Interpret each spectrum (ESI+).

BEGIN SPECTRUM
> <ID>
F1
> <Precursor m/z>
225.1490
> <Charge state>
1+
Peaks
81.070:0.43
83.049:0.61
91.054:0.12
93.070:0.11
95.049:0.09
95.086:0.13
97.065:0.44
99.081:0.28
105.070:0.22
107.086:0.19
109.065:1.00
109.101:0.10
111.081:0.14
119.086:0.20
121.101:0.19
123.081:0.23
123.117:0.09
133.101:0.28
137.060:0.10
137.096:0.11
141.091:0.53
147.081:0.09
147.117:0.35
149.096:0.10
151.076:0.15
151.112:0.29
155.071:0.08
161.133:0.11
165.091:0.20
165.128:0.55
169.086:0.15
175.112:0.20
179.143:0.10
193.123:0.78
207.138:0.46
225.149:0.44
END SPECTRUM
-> C13H21O3+; most likely C13H20O3 as [M+H]+. No structure assigned. Retention 7.4 min.
Assigned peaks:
- 81.070 C6H9+
- 83.049 C5H7O+
- 91.054 C7H7+
- 93.070 C7H9+
- 95.049 C6H7O+
- 95.086 C7H11+
- 97.065 C6H9O+
- 99.081 C6H11O+
- 105.070 C8H9+
- 107.086 C8H11+
- 109.065 C7H9O+
- 109.101 C8H13+
- 111.081 C7H11O+
- 119.086 C9H11+
- 121.101 C9H13+
- 123.081 C8H11O+
- 123.117 C9H15+
- 137.060 C8H9O2+
- 137.096 C9H13O+
- 141.091 C8H13O2+
- 147.081 C10H11O+
- 147.117 C11H15+
- 149.096 C10H13O+
- 151.076 C9H11O2+
- 151.112 C10H15O+
- 155.071 C8H11O3+
- 161.133 C12H17+
- 165.091 C10H13O2+
- 165.128 C11H17O+
- 169.086 C9H13O3+
- 175.112 C12H15O+
- 179.143 C12H19O+
- 193.123 C12H17O2+
- 207.138 C13H19O2+
- 225.149 C13H21O3+ precursor

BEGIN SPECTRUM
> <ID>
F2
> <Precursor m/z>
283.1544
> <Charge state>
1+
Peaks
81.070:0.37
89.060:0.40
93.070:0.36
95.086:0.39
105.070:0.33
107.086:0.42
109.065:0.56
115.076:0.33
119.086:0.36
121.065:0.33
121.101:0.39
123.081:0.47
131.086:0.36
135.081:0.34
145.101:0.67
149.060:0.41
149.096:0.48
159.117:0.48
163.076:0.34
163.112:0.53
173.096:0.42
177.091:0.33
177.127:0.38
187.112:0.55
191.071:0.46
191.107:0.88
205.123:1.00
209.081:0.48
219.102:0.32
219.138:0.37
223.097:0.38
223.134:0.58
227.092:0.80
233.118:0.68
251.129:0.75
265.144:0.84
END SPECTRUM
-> Composition C15H23O5+; not identified further. Retention 7.4 min.
Assigned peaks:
- 81.070 C6H9+
- 89.060 C4H9O2+
- 93.070 C7H9+
- 95.086 C7H11+
- 105.070 C8H9+
- 107.086 C8H11+
- 109.065 C7H9O+
- 115.076 C6H11O2+
- 119.086 C9H11+
- 121.065 C8H9O+
- 121.101 C9H13+
- 123.081 C8H11O+
- 131.086 C10H11+
- 135.081 C9H11O+
- 145.101 C11H13+
- 149.060 C9H9O2+
- 149.096 C10H13O+
- 159.117 C12H15+
- 163.076 C10H11O2+
- 163.112 C11H15O+
- 173.096 C12H13O+
- 177.091 C11H13O2+
- 177.127 C12H17O+
- 187.112 C13H15O+
- 191.107 C12H15O2+
- 205.123 C13H17O2+
- 209.081 C11H13O4+
- 219.102 C13H15O3+
- 219.138 C14H19O2+
- 223.097 C12H15O4+
- 223.134 C13H19O3+
- 227.092 C11H15O5+
- 233.118 C14H17O3+
- 251.129 C14H19O4+
- 265.144 C15H21O4+

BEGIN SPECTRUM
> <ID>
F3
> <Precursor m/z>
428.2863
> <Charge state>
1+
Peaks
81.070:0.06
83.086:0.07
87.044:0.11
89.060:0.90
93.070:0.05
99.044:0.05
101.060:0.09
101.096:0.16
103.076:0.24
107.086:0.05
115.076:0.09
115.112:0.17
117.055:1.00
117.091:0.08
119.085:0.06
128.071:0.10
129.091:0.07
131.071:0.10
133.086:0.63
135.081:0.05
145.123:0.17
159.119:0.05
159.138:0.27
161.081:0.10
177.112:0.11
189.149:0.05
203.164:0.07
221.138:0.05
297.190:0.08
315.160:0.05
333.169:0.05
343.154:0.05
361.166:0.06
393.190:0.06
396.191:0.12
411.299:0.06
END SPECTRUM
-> C19H42NO9+; most likely C19H38O9 as [M+NH4]+. No structure assigned. Class: Carboxylic acids and derivatives. Retention 7.4 min.
Assigned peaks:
- 81.070 C6H9+
- 83.086 C6H11+
- 87.044 C4H7O2+
- 89.060 C4H9O2+
- 93.070 C7H9+
- 99.044 C5H7O2+
- 101.060 C5H9O2+
- 101.096 C6H13O+
- 103.076 C5H11O2+
- 107.086 C8H11+
- 115.076 C6H11O2+
- 115.112 C7H15O+
- 117.055 C5H9O3+
- 117.091 C6H13O2+
- 119.085 C9H11+
- 129.091 C7H13O2+
- 131.071 C6H11O3+
- 135.081 C9H11O+
- 145.123 C8H17O2+
- 159.138 C9H19O2+
- 161.081 C7H13O4+
- 177.112 C8H17O4+
- 189.149 C10H21O3+
- 203.164 C11H23O3+
- 221.138 C10H21O5+
- 297.190 C13H29O7+
Structure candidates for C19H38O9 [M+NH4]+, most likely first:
- CCCCOCCOCCOCCOCCOCCOCCOCC(=O)OC, p=0.52
- CCCCOCCOCCOCCOCCOCCOCCOCCC(=O)O, p=0.10
- none of these, p=0.38

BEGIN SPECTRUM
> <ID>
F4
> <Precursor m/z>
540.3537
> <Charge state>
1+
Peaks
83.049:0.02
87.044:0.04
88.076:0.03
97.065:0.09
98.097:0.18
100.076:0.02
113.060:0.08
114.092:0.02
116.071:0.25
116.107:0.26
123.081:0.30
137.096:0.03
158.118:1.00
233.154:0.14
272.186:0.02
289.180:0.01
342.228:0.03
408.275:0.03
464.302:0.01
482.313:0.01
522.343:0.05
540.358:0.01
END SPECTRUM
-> C29H50NO8+; most likely C29H49NO8 as [M+H]+. No structure assigned. Retention 7.5 min.
Assigned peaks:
- 97.065 C6H9O+
- 98.097 C6H12N+
- 113.060 C6H9O2+
- 116.071 C5H10NO2+
- 116.107 C6H14NO+
- 123.081 C8H11O+
- 158.118 C8H16NO2+
- 233.154 C15H21O2+
- 522.343 C29H48NO7+
- 540.358 C29H50NO8+ precursor
Structure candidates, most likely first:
- Erythralosamine, CCC1OC(=O)C(C)C(O)C(C)C(OC2OC(C)CC(N(C)C)C2O)C2(C)CC(C)C3(OC1(C)C=C3C)O2 as [M+H]+, p=0.23
- CCC1OC(=O)C(C)C(=O)C(C)C(OC2OC(C)CC(N(C)C)C2O)C(C)CC(C)C(=O)C(C)=CC1(C)O as [M+H]+, p=0.12
- CCC(O)C(C)(O)C1OC(=O)C(C)C(O)C(C)C(OC2OC(C)CC(N(C)C)C2O)C2(C)CC(C)=C(O2)C1C as [M+H-H2O]+, p=0.07
- none of these, p=0.58

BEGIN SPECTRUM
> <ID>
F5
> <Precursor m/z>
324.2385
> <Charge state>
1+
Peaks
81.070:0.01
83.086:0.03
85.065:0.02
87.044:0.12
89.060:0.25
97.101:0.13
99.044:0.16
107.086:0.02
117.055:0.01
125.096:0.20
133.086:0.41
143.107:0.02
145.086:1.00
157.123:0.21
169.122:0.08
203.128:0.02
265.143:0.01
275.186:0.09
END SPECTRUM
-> C15H34NO6+; most likely C15H30O6 as [M+NH4]+. No structure assigned. Retention 7.5 min.
Assigned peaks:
- 87.044 C4H7O2+
- 89.060 C4H9O2+
- 97.101 C7H13+
- 99.044 C5H7O2+
- 125.096 C8H13O+
- 145.086 C7H13O3+
- 157.123 C9H17O2+
- 169.122 C10H17O2+
- 275.186 C14H27O5+

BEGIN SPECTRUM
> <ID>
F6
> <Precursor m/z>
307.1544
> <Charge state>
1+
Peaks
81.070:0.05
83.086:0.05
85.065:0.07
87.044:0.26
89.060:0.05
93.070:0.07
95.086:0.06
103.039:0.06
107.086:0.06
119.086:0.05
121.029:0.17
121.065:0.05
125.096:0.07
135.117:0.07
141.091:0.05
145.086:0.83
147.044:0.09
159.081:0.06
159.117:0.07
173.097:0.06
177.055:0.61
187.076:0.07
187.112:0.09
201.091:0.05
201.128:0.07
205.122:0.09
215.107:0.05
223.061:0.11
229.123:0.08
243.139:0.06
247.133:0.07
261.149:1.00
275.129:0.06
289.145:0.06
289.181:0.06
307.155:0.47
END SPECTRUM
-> Composition C17H23O5+; not identified further. Retention 7.5 min.
Assigned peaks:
- 81.070 C6H9+
- 83.086 C6H11+
- 85.065 C5H9O+
- 87.044 C4H7O2+
- 93.070 C7H9+
- 95.086 C7H11+
- 103.039 C4H7O3+
- 107.086 C8H11+
- 119.086 C9H11+
- 121.029 C7H5O2+
- 121.065 C8H9O+
- 125.096 C8H13O+
- 135.117 C10H15+
- 141.091 C8H13O2+
- 145.086 C7H13O3+
- 147.044 C9H7O2+
- 159.081 C11H11O+
- 159.117 C12H15+
- 173.097 C12H13O+
- 177.055 C10H9O3+
- 187.076 C12H11O2+
- 187.112 C13H15O+
- 201.091 C13H13O2+
- 201.128 C14H17O+
- 205.122 C13H17O2+
- 215.107 C14H15O2+
- 223.061 C11H11O5+
- 229.123 C15H17O2+
- 243.139 C16H19O2+
- 247.133 C15H19O3+
- 261.149 C16H21O3+
- 275.129 C16H19O4+
- 289.145 C17H21O4+
- 307.155 C17H23O5+ precursor

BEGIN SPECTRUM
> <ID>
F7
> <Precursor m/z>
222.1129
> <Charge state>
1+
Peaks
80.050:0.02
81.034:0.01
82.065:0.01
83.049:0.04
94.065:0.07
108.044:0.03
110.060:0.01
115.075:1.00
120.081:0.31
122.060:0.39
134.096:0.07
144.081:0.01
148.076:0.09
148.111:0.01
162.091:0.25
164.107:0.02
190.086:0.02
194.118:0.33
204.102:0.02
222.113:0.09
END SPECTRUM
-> Composition C12H16NO3+; not identified further. Retention 7.6 min.
Assigned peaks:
- 83.049 C5H7O+
- 94.065 C6H8N+
- 115.075 C6H11O2+
- 120.081 C8H10N+
- 122.060 C7H8NO+
- 134.096 C9H12N+
- 148.076 C9H10NO+
- 162.091 C10H12NO+
- 194.118 C11H16NO2+
- 222.113 C12H16NO3+ precursor

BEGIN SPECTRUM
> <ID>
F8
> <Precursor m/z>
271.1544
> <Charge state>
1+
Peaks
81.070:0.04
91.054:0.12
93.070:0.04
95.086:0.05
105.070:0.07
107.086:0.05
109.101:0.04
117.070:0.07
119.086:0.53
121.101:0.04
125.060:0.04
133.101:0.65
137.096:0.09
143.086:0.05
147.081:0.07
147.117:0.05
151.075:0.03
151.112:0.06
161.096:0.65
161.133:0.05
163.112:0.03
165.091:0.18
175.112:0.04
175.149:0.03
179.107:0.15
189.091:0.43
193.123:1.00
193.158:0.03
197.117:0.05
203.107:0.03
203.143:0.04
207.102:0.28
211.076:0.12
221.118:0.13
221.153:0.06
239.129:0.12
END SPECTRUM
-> C14H23O5+; most likely C14H22O5 as [M+H]+. No structure assigned. Retention 7.6 min.
Assigned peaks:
- 91.054 C7H7+
- 93.070 C7H9+
- 95.086 C7H11+
- 105.070 C8H9+
- 107.086 C8H11+
- 109.101 C8H13+
- 117.070 C9H9+
- 119.086 C9H11+
- 137.096 C9H13O+
- 143.086 C11H11+
- 147.081 C10H11O+
- 147.117 C11H15+
- 151.112 C10H15O+
- 161.096 C11H13O+
- 161.133 C12H17+
- 165.091 C10H13O2+
- 175.112 C12H15O+
- 179.107 C11H15O2+
- 189.091 C12H13O2+
- 193.123 C12H17O2+
- 197.117 C11H17O3+
- 207.102 C12H15O3+
- 221.118 C13H17O3+
- 239.129 C13H19O4+

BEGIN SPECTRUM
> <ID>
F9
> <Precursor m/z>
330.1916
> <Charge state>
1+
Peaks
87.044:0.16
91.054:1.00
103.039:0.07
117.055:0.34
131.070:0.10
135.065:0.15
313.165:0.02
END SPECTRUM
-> Composition C16H28NO6+; not identified further. Retention 7.6 min.
Assigned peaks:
- 87.044 C4H7O2+
- 91.054 C7H7+
- 103.039 C4H7O3+
- 117.055 C5H9O3+
- 131.070 C6H11O3+
- 135.065 C5H11O4+

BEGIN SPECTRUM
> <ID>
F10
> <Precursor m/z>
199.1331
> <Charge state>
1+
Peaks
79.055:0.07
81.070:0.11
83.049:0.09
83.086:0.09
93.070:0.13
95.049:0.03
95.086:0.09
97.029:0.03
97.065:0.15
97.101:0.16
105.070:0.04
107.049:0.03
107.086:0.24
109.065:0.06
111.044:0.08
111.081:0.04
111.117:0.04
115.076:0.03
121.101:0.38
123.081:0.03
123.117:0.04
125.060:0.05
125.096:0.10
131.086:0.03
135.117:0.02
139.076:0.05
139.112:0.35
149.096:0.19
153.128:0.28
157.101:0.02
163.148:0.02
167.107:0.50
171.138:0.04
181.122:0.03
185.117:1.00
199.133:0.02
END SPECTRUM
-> C11H19O3+; most likely C11H18O3 as [M+H]+. No structure assigned. Retention 7.6 min.
Assigned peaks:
- 79.055 C6H7+
- 81.070 C6H9+
- 83.049 C5H7O+
- 83.086 C6H11+
- 93.070 C7H9+
- 95.086 C7H11+
- 97.065 C6H9O+
- 97.101 C7H13+
- 107.086 C8H11+
- 109.065 C7H9O+
- 111.044 C6H7O2+
- 111.081 C7H11O+
- 111.117 C8H15+
- 121.101 C9H13+
- 123.117 C9H15+
- 125.060 C7H9O2+
- 125.096 C8H13O+
- 139.076 C8H11O2+
- 139.112 C9H15O+
- 149.096 C10H13O+
- 153.128 C10H17O+
- 167.107 C10H15O2+
- 171.138 C10H19O2+
- 185.117 C10H17O3+
- 199.133 C11H19O3+ precursor

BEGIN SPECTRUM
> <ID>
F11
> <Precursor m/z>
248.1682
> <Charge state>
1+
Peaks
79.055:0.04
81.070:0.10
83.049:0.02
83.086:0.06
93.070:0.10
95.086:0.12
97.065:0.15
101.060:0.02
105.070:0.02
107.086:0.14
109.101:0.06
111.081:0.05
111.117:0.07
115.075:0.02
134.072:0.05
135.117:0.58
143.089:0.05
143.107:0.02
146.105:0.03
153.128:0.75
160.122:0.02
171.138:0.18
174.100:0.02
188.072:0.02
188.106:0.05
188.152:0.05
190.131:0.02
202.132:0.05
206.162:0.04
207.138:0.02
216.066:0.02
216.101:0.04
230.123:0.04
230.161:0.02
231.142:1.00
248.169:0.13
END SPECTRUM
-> Tentative composition C12H26NO2S+. Retention 7.6 min.
Assigned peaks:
- 81.070 C6H9+
- 83.086 C6H11+
- 93.070 C7H9+
- 95.086 C7H11+
- 97.065 C6H9O+
- 107.086 C8H11+
- 109.101 C8H13+
- 111.081 C7H11O+
- 111.117 C8H15+
- 135.117 C10H15+
- 143.089 C8H15S+
- 153.128 C10H17O+
- 171.138 C10H19O2+
- 231.142 C12H23O2S+
- 248.169 C12H26NO2S+ precursor

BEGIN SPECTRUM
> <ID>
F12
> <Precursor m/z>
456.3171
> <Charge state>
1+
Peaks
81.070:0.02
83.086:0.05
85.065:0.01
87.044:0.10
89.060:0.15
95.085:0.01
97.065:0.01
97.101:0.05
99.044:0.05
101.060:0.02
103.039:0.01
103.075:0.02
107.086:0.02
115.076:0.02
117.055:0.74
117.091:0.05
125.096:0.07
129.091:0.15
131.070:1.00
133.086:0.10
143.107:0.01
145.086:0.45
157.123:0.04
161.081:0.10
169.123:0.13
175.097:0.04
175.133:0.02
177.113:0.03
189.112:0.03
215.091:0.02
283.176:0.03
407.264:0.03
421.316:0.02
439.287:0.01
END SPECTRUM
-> C21H46NO9+; most likely C21H42O9 as [M+NH4]+. No structure assigned. Retention 7.6 min.
Assigned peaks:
- 83.086 C6H11+
- 87.044 C4H7O2+
- 89.060 C4H9O2+
- 97.101 C7H13+
- 99.044 C5H7O2+
- 117.055 C5H9O3+
- 117.091 C6H13O2+
- 125.096 C8H13O+
- 129.091 C7H13O2+
- 131.070 C6H11O3+
- 145.086 C7H13O3+
- 161.081 C7H13O4+
- 169.123 C10H17O2+
- 175.097 C8H15O4+
Structure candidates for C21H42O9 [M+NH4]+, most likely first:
- CCCCOCCOCCOCCOCCOCCOCCOCCC(=O)OCC, p=0.32
- CCC(C)COCCOCCOCCOCCOCCOCCOCCC(=O)OC, p=0.05
- CCCCCOCCOCCOCCOCCOCCOCCOCCC(=O)OC, p=0.05
- none of these, p=0.58

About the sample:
Source given for the study: environmental samples
MS platform: Q Exactive
Sample: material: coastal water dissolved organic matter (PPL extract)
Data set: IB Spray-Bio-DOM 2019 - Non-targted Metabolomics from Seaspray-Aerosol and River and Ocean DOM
